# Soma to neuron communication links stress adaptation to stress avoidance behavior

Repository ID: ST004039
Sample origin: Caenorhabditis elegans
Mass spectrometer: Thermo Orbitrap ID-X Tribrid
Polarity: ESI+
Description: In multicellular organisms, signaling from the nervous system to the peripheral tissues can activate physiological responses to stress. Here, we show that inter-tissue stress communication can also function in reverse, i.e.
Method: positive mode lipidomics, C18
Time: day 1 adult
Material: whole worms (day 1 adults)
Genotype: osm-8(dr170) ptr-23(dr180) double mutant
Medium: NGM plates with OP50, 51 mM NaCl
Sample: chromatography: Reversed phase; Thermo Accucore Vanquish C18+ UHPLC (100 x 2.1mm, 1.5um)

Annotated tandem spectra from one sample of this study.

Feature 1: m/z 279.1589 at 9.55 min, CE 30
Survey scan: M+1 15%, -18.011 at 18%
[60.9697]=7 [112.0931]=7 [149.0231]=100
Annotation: The ion is C16H23O4+. Likely class: Benzene and substituted derivatives.
Peak assignments: m/z 149.0231 C8H5O3+ loss of C8H18O
Structure candidates for C16H22O4 [M+H]+, most likely first: Dibutyl phthalate, CCCCOC(=O)c1ccccc1C(=O)OCCCC 26%; Diisobutyl phthalate, CC(C)COC(=O)c1ccccc1C(=O)OCC(C)C 5%; Octyl hydrogen phthalate, CCCCCCCCOC(=O)c1ccccc1C(=O)O 5%; not listed 64%

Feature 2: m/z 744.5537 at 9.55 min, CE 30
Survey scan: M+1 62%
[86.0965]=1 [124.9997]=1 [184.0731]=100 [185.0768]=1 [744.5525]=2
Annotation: Ion C41H79NO8P+, likely [M+H]+ of C41H78NO8P; structure open. Likely class: Glycerophospholipids.
Peak assignments: m/z 744.5525 precursor; m/z 184.0731 C5H15NO4P+

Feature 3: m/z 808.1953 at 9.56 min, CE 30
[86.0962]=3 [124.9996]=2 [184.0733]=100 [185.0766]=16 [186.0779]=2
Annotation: Not annotated.

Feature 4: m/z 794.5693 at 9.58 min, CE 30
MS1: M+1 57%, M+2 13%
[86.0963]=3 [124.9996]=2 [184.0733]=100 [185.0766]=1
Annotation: Ion C45H81NO8P+, likely [M+H]+ of C45H80NO8P; structure open. Likely class: Glycerophospholipids.
Peak assignments: m/z 184.0733 C5H15NO4P+

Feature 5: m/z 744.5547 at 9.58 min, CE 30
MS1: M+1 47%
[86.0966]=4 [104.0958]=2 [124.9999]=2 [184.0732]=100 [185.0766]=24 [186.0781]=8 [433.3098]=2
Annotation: The ion is C41H79NO8P+. Likely class: Glycerophospholipids.
Peak assignments: m/z 184.0732 C5H15NO4P+; m/z 86.0966 C5H12N+

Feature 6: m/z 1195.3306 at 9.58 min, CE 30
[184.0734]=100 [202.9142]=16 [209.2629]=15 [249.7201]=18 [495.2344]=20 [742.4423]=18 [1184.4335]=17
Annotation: No annotation.

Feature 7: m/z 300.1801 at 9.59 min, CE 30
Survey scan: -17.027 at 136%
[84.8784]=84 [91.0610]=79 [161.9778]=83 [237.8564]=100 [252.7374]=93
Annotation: Unknown.

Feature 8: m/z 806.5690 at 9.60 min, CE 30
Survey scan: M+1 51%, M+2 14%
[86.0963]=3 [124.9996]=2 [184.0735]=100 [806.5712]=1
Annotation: Lipid PC 38:6 (C46H80NO8P, [M+H]+); chains and positions are not fixed.
Peak assignments: m/z 806.5712 precursor; m/z 184.0735 C5H15NO4P+

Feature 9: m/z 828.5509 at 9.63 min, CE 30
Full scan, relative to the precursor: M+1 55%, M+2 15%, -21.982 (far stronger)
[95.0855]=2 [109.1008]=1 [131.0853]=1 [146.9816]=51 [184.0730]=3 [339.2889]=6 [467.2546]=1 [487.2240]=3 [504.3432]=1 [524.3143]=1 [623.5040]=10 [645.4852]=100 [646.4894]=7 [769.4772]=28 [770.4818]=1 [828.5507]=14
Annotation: Ion C46H80NNaO8P+, likely [M+Na]+ of C46H80NO8P; structure open.
Peak assignments: m/z 828.5507 precursor; m/z 769.4772 C43H71NaO8P+ loss of C3H9N; m/z 623.5040 C41H67O4+; m/z 339.2889 C21H39O3+; m/z 146.9816 C2H5NaO4P+

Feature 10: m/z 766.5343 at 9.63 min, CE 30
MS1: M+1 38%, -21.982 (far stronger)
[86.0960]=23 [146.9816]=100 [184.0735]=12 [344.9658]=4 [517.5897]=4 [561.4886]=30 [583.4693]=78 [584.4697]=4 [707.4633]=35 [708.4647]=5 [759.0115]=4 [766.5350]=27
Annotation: Ion C41H78NNaO8P+, likely [M+Na]+ of C41H78NO8P; structure open. Likely class: Glycerophospholipids.
Peak assignments: m/z 766.5350 precursor; m/z 146.9816 C2H5NaO4P+; m/z 86.0960 C5H12N+

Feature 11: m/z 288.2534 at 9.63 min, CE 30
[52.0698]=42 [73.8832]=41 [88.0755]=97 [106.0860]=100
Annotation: Ion C16H34NO3+, likely [M+H]+ of C16H33NO3; structure open.
Peak assignments: m/z 106.0860 C4H12NO2+ loss of C12H22O; m/z 88.0755 C4H10NO+
Structure candidates for C16H33NO3 [M+H]+, most likely first: Lauryl diethanolamide, CCCCCCCCCCCC(=O)N(CCO)CCO 32%; not listed 68%

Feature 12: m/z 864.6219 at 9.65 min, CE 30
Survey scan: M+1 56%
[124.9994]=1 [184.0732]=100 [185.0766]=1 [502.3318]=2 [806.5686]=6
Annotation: Unknown.

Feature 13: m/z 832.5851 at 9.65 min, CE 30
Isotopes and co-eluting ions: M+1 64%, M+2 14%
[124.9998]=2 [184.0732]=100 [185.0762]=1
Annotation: Ion C48H83NO8P+, likely [M+H]+ of C48H82NO8P; structure open.
Peak assignments: m/z 184.0732 C5H15NO4P+

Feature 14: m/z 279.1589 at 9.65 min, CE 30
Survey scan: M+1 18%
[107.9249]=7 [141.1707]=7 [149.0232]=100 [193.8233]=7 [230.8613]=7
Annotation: The ion is C16H23O4+. Likely class: Benzene and substituted derivatives.
Peak assignments: m/z 149.0232 C8H5O3+ loss of C8H18O
Structure candidates for C16H22O4 [M+H]+, most likely first: Dibutyl phthalate, CCCCOC(=O)c1ccccc1C(=O)OCCCC 26%; Diisobutyl phthalate, CC(C)COC(=O)c1ccccc1C(=O)OCC(C)C 4%; Octyl hydrogen phthalate, CCCCCCCCOC(=O)c1ccccc1C(=O)O 4%; not listed 66%

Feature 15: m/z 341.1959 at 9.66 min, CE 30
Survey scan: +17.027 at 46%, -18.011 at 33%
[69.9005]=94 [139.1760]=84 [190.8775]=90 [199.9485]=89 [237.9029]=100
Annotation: No annotation.

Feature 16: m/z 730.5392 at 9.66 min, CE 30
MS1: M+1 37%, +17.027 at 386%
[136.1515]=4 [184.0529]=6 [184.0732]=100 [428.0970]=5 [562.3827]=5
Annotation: PC 32:2, C40H76NO8P, [M+H]+; phosphatidylcholine by its class-specific fragments.
Peak assignments: m/z 184.0732 C5H15NO4P+

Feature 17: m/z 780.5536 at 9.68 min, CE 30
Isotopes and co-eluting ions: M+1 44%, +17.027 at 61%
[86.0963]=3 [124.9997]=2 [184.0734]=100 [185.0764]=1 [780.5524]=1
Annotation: Ion C44H79NO8P+, likely [M+H]+ of C44H78NO8P; structure open. Likely class: Glycerophospholipids.
Peak assignments: m/z 780.5524 precursor; m/z 184.0734 C5H15NO4P+

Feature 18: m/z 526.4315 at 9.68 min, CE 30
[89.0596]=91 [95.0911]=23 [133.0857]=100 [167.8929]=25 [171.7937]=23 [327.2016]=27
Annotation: Ion C27H60NO8+, likely [M+NH4]+ of C27H56O8; structure open. Likely class: Organooxygen compounds.
Peak assignments: m/z 327.2016 C14H31O8+ loss of C13H29N
Structure candidates for C27H56O8 [M+NH4]+, most likely first: CCCCCCCCCCCCCOCCOCCOCCOCCOCCOCCOCCO 30%; CC(C)CCCCCCCCCCOCCOCCOCCOCCOCCOCCOCCO 7%; CCCCCCCCCCCC(C)OCCOCCOCCOCCOCCOCCOCCO (in silico) 4%; not listed 59%

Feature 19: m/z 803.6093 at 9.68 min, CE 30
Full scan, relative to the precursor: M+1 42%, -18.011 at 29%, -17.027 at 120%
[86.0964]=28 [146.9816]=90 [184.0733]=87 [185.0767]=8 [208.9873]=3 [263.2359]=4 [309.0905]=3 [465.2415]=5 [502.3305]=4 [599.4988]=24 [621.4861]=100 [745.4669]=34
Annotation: Unassigned.

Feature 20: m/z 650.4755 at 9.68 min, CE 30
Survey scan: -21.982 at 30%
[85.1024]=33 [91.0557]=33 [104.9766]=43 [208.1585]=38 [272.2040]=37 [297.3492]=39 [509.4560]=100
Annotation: Fragments are those of a phosphatidylethanolamine. Mass fits PE 29:0, C34H68NO8P, as [M+H]+.
Peak assignments: m/z 509.4560 C32H61O4+ loss of C2H8NO4P

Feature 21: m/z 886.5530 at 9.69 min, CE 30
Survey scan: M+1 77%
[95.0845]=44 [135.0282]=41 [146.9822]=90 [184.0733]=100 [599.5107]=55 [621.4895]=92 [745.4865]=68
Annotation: Unassigned.

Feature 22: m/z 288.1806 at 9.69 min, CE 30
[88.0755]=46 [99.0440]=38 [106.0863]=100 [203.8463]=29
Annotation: The ion is C14H26NO5+.
Peak assignments: m/z 106.0863 C4H12NO2+ loss of C10H14O3; m/z 99.0440 C5H7O2+ loss of C9H19NO3; m/z 88.0755 C4H10NO+

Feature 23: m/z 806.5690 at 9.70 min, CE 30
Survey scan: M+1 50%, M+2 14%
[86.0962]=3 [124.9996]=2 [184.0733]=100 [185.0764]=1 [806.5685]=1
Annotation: Lipid PC 38:6 (C46H80NO8P, [M+H]+); chains and positions are not fixed.
Peak assignments: m/z 806.5685 precursor; m/z 184.0733 C5H15NO4P+

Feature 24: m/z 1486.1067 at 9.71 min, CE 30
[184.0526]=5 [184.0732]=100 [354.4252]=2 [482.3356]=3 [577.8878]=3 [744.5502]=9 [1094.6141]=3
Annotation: No confident match or formula.

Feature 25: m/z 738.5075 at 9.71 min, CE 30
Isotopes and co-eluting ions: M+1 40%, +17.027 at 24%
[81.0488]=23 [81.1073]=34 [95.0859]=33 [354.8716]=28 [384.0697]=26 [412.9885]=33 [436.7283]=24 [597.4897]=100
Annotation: Level 3: PE 36:5 | C41H72NO8P | [M+H]+.
Peak assignments: m/z 95.0859 C7H11+

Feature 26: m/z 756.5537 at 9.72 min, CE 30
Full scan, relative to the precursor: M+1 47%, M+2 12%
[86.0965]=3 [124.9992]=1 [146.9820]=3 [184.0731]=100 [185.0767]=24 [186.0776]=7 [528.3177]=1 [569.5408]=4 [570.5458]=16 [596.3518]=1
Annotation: Ion C42H79NO8P+, likely [M+H]+ of C42H78NO8P; structure open. Likely class: Glycerophospholipids.
Peak assignments: m/z 570.5458 C35H72NO4+ loss of C7H7O4P; m/z 184.0731 C5H15NO4P+

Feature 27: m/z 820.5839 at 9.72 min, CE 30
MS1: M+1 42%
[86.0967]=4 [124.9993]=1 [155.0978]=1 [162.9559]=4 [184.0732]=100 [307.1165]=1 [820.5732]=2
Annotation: The ion is C47H83NO8P+. Likely class: Glycerophospholipids.
Peak assignments: m/z 184.0732 C5H15NO4P+

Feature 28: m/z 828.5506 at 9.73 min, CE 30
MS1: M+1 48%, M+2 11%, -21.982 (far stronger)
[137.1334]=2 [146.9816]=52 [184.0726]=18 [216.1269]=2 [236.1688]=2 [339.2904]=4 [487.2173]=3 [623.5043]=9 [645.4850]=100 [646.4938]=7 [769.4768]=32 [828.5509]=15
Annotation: Ion C46H80NNaO8P+, likely [M+Na]+ of C46H80NO8P; structure open. Likely class: Glycerophospholipids.
Peak assignments: m/z 828.5509 precursor; m/z 769.4768 C43H71NaO8P+ loss of C3H9N; m/z 146.9816 C2H5NaO4P+

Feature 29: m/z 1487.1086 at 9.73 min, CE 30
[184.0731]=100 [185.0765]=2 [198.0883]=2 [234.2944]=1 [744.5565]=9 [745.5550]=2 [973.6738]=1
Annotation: Unassigned.
